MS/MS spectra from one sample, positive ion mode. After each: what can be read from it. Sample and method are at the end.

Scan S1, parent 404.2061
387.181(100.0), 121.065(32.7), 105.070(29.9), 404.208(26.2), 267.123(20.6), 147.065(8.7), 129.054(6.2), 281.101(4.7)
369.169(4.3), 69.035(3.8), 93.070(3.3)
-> Fragment formulas: 387.181 C22H27O6+, 121.065 C8H9O+, 105.070 C8H9+. Ion C22H30NO6+, likely [M+NH4]+ of C22H26O6; structure open. Estimated probability 0.99. tR 0.5 min.
Ranked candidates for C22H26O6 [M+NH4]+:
  47% Cc1ccc(C2OC3COC(c4ccc(C)cc4)OC3C(C(O)CO)O2)cc1
  6% Cc1cccc(C2OC3COC(c4cccc(C)c4)OC3C(C(O)CO)O2)c1
  5% Cc1ccccc1C1OC2COC(c3ccccc3C)OC2C(C(O)CO)O1
  4% Cc1ccc(C2OCC(C3OC(c4ccc(C)cc4)OC3C(O)CO)O2)cc1
  38% none of these

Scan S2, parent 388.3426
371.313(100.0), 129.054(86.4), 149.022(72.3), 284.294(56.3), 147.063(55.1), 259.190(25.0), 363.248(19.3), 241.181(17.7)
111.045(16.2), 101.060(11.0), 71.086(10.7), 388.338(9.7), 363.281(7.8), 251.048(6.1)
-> Main product ions: 371.313 C22H43O4+, 129.054 C6H9O3+. Ion formula C22H46NO4+; adduct and structure open. Likely class: Fatty Acyls. Estimated probability 1.00. tR 3.4 min.

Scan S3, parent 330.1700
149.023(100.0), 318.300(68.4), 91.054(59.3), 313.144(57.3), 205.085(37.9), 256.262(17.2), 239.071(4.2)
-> Assigned ions: 313.144 C19H21O4+, 149.023 C8H5O3+, 91.054 C7H7+. Benzyl butyl phthalate, CCCCOC(=O)c1ccccc1C(=O)OCc1ccccc1 or a close isomer (C19H20O4, [M+NH4]+). Likely class: Benzene and substituted derivatives. Estimated probability 0.96. tR 1.1 min.
Ranked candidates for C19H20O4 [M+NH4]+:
  96% Benzyl butyl phthalate, CCCCOC(=O)c1ccccc1C(=O)OCc1ccccc1
  4% none of these

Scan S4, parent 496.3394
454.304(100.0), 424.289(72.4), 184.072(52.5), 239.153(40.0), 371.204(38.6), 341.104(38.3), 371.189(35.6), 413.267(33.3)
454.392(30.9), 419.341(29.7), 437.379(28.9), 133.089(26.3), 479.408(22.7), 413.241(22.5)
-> Peaks explained: 413.267 C19H42O7P+, 184.072 C5H15NO4P+. lysophosphatidylcholine; LPC 16:0; C24H50NO7P; [M+H]+. tR 2.9 min.

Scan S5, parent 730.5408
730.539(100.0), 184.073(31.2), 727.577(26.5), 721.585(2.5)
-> [M+H]+ of PC 32:2, C40H76NO8P (rule-based lipid annotation). Sum composition; the individual chains are not resolved. tR 5.4 min.

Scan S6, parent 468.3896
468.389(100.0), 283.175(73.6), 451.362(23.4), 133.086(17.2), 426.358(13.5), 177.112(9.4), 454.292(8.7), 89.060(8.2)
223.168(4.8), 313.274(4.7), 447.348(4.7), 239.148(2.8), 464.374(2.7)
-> Ion C24H54NO7+, likely [M+NH4]+ of C24H50O7; structure open. Likely class: Organooxygen compounds. Estimated probability 0.95. tR 1.7 min.
Ranked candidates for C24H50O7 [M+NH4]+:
  45% Hexaethylene glycol monododecyl ether, CCCCCCCCCCCCOCCOCCOCCOCCOCCOCCO
  4% CCCCCCCCCCC(C)OCCOCCOCCOCCOCCOCCO (in silico)
  3% CCCCCCCC(CCCC)OCCOCCOCCOCCOCCOCCO
  48% none of these

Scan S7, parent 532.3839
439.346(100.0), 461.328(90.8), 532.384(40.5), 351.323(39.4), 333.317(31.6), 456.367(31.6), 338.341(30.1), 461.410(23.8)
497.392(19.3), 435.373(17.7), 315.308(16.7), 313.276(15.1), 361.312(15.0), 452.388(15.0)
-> Not annotated. tR 4.0 min.

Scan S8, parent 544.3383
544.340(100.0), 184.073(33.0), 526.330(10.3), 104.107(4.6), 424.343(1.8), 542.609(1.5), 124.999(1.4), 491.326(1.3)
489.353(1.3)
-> Peaks explained: 526.330 C28H49NO6P+, 424.343 C25H46NO4+, 184.073 C5H15NO4P+, 124.999 C2H6O4P+, 104.107 C5H14NO+. lysophosphatidylcholine; LPC 20:4; C28H50NO7P; [M+H]+. Double-bond position and branching are not determined. tR 1.2 min.

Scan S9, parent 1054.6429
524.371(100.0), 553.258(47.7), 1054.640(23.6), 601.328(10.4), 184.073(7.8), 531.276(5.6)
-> Unknown. tR 2.2 min.

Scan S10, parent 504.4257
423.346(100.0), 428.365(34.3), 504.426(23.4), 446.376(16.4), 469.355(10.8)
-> No confident match or formula. tR 3.6 min.

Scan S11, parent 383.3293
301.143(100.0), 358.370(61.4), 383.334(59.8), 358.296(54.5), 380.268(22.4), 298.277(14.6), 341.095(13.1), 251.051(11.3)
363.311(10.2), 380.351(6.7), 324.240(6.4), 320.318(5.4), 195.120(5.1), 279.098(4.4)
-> Unassigned. tR 2.7 min.

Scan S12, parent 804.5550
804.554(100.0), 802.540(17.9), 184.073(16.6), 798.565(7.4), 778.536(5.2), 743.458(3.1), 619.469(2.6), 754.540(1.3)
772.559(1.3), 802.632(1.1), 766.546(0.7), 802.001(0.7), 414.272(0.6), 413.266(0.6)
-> Main product ions: 778.536 C44H77NO8P+, 754.540 C42H77NO8P+, 184.073 C5H15NO4P+. Level 3: PC 38:7 | C46H78NO8P | [M+H]+. tR 5.4 min.

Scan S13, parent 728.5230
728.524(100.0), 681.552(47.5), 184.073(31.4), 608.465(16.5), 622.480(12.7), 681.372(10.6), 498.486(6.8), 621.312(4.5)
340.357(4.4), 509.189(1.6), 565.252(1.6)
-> PC 32:3, C40H74NO8P, [M+H]+; phosphatidylcholine by its class-specific fragments. tR 5.1 min.

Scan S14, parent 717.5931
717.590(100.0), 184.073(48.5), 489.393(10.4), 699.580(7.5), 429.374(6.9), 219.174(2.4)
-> Main product ions: 699.580 C40H80N2O5P+, 219.174 C15H23O+, 184.073 C5H15NO4P+. [M+H]+ of SM 35:1;O2, C40H81N2O6P (rule-based lipid annotation). tR 5.7 min.

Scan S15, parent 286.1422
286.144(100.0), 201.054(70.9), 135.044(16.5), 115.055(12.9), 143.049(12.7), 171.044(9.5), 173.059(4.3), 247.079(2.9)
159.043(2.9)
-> Fragments: 201.054 C12H9O3+, 135.044 C8H7O2+. [M+H]+ of Piperine (C17H19NO3); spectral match. O=C(C=CC=Cc1ccc2c(c1)OCO2)N1CCCCC1 Stereochemistry is not determined. Compound class: Alkaloids and derivatives. tR 0.6 min.

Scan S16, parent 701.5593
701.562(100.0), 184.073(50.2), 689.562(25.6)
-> Level 3: SM 34:2;O2 | C39H77N2O6P | [M+H]+. Only the total of carbons and double bonds is known. tR 5.3 min.

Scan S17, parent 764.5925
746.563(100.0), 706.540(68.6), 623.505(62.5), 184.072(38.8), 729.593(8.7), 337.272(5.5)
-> Unknown. tR 5.9 min.

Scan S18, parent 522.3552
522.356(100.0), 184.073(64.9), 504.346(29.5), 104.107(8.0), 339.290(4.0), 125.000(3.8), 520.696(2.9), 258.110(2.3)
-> Assigned ions: 504.346 C26H51NO6P+, 184.073 C5H15NO4P+, 104.107 C5H14NO+. lysophosphatidylcholine; LPC 18:1; C26H52NO7P; [M+H]+. tR 1.7 min.

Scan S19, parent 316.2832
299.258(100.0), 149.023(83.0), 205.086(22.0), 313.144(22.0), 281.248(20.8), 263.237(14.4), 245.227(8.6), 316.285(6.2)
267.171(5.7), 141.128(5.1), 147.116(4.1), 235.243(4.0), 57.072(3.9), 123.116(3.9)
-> Ion C18H38NO3+, likely [M+NH4]+ of C18H34O3; structure open. Estimated probability 0.95. tR 1.1 min.
Ranked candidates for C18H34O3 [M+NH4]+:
  11% 10-Oxooctadecanoic acid, CCCCCCCCC(=O)CCCCCCCCC(=O)O
  11% FA 18:1+1O, CCCCCCCCC1OC1CCCCCCCC(=O)O
  10% 9-Oxooctadecanoic acid, CCCCCCCCCC(=O)CCCCCCCC(=O)O
  4% 12-Oxooctadecanoic acid, CCCCCCC(=O)CCCCCCCCCCC(=O)O
  4% 11-Oxooctadecanoic acid, CCCCCCCC(=O)CCCCCCCCCC(=O)O
  60% none of these

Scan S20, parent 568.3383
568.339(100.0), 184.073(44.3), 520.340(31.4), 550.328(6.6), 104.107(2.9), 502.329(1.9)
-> Peaks explained: 550.328 C30H49NO6P+, 502.329 C26H49NO6P+, 184.073 C5H15NO4P+, 104.107 C5H14NO+. Lipid: LPC 22:6 (C30H50NO7P, [M+H]+). The chain is known only by its carbons and double bonds. tR 1.1 min.

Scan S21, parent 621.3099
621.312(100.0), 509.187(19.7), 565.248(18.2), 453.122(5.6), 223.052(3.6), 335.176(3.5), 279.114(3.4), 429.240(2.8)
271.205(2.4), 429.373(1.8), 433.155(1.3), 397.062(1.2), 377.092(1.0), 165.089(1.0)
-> Assigned ions: 565.248 C29H43O7P2+, 509.187 C25H35O7P2+. Ion C33H51O7P2+, likely [M+H]+ of C33H50O7P2; structure open. Likely class: Benzene and substituted derivatives. Estimated probability 0.91. tR 5.0 min.
Ranked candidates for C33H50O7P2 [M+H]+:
  30% CC(C)(C)c1ccc(OP2OCC3(CO2)COP(=O)(Oc2ccc(C(C)(C)C)cc2C(C)(C)C)OC3)c(C(C)(C)C)c1
  4% CC(C)(C)c1ccc(OP2(=O)OCC3(CO2)COP(=O)(c2ccc(C(C)(C)C)cc2C(C)(C)C)OC3)c(C(C)(C)C)c1 (in silico)
  66% none of these

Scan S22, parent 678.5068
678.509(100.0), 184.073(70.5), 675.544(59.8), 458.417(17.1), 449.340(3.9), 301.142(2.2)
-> Main product ions: 458.417 C27H56NO4+, 449.340 C24H50O5P+, 184.073 C5H15NO4P+. Level 3: PC 28:0 | C36H72NO8P | [M+H]+. tR 5.2 min.

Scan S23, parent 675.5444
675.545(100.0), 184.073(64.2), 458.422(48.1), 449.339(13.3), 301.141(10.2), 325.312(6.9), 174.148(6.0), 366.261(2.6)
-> Fragments: 449.339 C24H50O5P+, 325.312 C21H41O2+, 184.073 C5H15NO4P+. Lipid: SM 32:1;O2 (C37H75N2O6P, [M+H]+). tR 5.2 min.

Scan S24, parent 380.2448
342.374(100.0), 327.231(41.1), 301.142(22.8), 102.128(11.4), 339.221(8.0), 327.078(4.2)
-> Not annotated. tR 2.5 min.

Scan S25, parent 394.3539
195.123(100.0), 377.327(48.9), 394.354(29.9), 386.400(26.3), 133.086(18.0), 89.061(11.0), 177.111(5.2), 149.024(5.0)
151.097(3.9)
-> Main product ions: 377.327 C21H45O5+, 195.123 C8H19O5+. Ion C21H48NO5+, likely [M+NH4]+ of C21H44O5; structure open. Likely class: Organooxygen compounds. Estimated probability 0.94. tR 2.1 min.
Ranked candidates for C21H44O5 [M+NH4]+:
  26% 2-[2-[2-(2-tridecoxyethoxy)ethoxy]ethoxy]ethanol, CCCCCCCCCCCCCOCCOCCOCCOCCO
  3% 2-[2-[2-[2-(11-methyldodecoxy)ethoxy]ethoxy]ethoxy]ethanol, CC(C)CCCCCCCCCCOCCOCCOCCOCCO
  71% none of these

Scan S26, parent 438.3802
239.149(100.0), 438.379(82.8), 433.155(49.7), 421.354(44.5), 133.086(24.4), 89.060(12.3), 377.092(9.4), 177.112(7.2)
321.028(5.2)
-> Main product ions: 421.354 C23H49O6+, 239.149 C10H23O6+. Ion C23H52NO6+, likely [M+NH4]+ of C23H48O6; structure open. Likely class: Organooxygen compounds. Estimated probability 0.98. tR 2.1 min.
Ranked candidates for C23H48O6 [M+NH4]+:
  16% 2-[2-[2-[2-(2-tridecoxyethoxy)ethoxy]ethoxy]ethoxy]ethanol, CCCCCCCCCCCCCOCCOCCOCCOCCOCCO
  6% CCCCCCCCCCCC(C)OCCOCCOCCOCCOCCO (in silico)
  78% none of these

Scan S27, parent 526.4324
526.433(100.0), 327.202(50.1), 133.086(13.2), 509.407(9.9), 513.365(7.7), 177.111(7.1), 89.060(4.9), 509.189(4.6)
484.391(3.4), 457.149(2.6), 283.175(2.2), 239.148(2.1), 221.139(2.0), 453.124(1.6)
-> Main product ions: 509.407 C27H57O8+, 327.202 C14H31O8+. Ion C27H60NO8+, likely [M+NH4]+ of C27H56O8; structure open. Likely class: Organooxygen compounds. Estimated probability 0.91. tR 2.0 min.

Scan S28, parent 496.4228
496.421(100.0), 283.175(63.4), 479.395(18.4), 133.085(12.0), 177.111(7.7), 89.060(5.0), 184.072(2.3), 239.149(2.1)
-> Fragments: 479.395 C26H55O7+, 283.175 C12H27O7+. Ion C26H58NO7+, likely [M+NH4]+ of C26H54O7; structure open. Likely class: Organooxygen compounds. Estimated probability 0.99. tR 2.5 min.
Ranked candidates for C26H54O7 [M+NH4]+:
  30% 3,6,9,12,15,18-Hexaoxadotriacontan-1-ol, CCCCCCCCCCCCCCOCCOCCOCCOCCOCCOCCO
  7% CCCCCCCCCCCCC(C)OCCOCCOCCOCCOCCOCCO (in silico)
  63% none of these

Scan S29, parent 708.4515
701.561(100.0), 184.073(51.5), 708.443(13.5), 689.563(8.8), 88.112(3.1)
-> Unassigned. tR 5.3 min.

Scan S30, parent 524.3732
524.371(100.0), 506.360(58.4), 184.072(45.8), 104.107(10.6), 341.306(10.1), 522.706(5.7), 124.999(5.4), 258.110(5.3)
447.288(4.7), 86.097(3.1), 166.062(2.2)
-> Peaks explained: 506.360 C26H53NO6P+, 184.072 C5H15NO4P+, 104.107 C5H14NO+. LPC 18:0, C26H54NO7P, [M+H]+; lysophosphatidylcholine by its class-specific fragments. tR 2.3 min.

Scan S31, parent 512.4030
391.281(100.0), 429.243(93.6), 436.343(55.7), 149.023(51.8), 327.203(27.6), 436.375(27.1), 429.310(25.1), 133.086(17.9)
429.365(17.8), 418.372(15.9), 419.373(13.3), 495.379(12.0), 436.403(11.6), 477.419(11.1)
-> Not annotated. tR 3.9 min.

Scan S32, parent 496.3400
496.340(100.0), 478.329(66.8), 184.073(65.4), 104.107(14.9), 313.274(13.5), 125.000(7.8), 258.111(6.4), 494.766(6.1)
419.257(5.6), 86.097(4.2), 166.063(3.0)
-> Assigned ions: 478.329 C24H49NO6P+, 184.073 C5H15NO4P+, 104.107 C5H14NO+. LPC 16:0, C24H50NO7P, [M+H]+; lysophosphatidylcholine by its class-specific fragments. The spectrum gives chain length, not branching or attachment site. tR 1.7 min.

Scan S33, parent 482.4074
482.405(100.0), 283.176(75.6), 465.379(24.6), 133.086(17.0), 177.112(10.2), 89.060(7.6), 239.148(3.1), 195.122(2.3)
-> Fragment formulas: 465.379 C25H53O7+, 283.176 C12H27O7+, 239.148 C10H23O6+. Ion C25H56NO7+, likely [M+NH4]+ of C25H52O7; structure open. Likely class: Organooxygen compounds. Estimated probability 0.94. tR 2.0 min.
Ranked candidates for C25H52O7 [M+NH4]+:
  22% CCCCCCCCCCCCCOCCOCCOCCOCCOCCOCCO
  10% CCCCCCCCCCCC(C)OCCOCCOCCOCCOCCOCCO (in silico)
  68% none of these

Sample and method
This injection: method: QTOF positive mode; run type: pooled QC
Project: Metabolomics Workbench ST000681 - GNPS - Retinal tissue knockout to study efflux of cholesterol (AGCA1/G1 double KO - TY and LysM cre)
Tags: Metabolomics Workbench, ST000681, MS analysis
